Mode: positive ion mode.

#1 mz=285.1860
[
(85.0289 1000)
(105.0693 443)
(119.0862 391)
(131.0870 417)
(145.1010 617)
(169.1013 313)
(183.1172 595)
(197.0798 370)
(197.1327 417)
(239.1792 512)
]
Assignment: Composition C19H25O2+; not identified further. Retention time: 191 s.
Peak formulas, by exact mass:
  239.1792 C18H23+ (CH2O2 lost)
  197.1327 C15H17+ (C4H8O2 lost)
  183.1172 C14H15+
  169.1013 C13H13+
  145.1010 C11H13+
  119.0862 C9H11+
  105.0693 C8H9+
  85.0289 C4H5O2+

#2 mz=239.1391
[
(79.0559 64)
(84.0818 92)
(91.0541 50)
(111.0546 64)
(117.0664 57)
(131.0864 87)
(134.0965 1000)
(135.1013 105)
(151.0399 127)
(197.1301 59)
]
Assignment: Composition C12H19N2O3+; not identified further. Retention time: 200 s.
Peak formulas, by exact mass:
  151.0399 C8H7O3+ (C4H12N2 lost)
  134.0965 C9H12N+
  131.0864 C10H11+
  117.0664 C4H9N2O2+
  91.0541 C7H7+
  84.0818 C5H10N+

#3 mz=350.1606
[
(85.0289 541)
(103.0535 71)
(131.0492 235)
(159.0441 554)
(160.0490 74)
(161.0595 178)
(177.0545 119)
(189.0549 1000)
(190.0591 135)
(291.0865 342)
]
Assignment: Composition C18H24NO6+; not identified further. Retention time: 216 s.
Peak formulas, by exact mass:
  291.0865 C15H15O6+ (C3H9N lost)
  189.0549 C11H9O3+
  177.0545 C10H9O3+
  161.0595 C10H9O2+
  159.0441 C10H7O2+
  131.0492 C9H7O+
  103.0535 C8H7+
  85.0289 C4H5O2+

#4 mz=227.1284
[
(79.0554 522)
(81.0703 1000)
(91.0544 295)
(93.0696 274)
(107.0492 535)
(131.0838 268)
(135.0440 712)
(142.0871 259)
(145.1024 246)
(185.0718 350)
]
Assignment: Composition C12H19O4+; not identified further. Possibly formed in the source. Retention time: 217 s.
Peak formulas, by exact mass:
  145.1024 C11H13+ (CH6O4 lost)
  107.0492 C7H7O+
  93.0696 C7H9+
  91.0544 C7H7+
  81.0703 C6H9+
  79.0554 C6H7+

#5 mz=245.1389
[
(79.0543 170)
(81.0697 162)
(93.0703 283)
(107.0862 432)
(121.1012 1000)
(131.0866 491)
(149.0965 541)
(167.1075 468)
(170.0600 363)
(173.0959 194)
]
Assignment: Likely formula C12H20O5 ([M+H]+, ion C12H21O5+). Retention time: 218 s.
Peak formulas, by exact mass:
  173.0959 C12H13O+ (H8O4 lost)
  167.1075 C10H15O2+ (C2H6O3 lost)
  149.0965 C10H13O+ (C2H8O4 lost)
  131.0866 C10H11+
  121.1012 C9H13+
  107.0862 C8H11+
  93.0703 C7H9+
  81.0697 C6H9+
  79.0543 C6H7+

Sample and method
Organism or sample type: Homo sapiens
Acquired on: maXis
Material: urine
Treatment: storage in fridge for 24 hours
Title: Urine Storage Study 5.16.22
Accession: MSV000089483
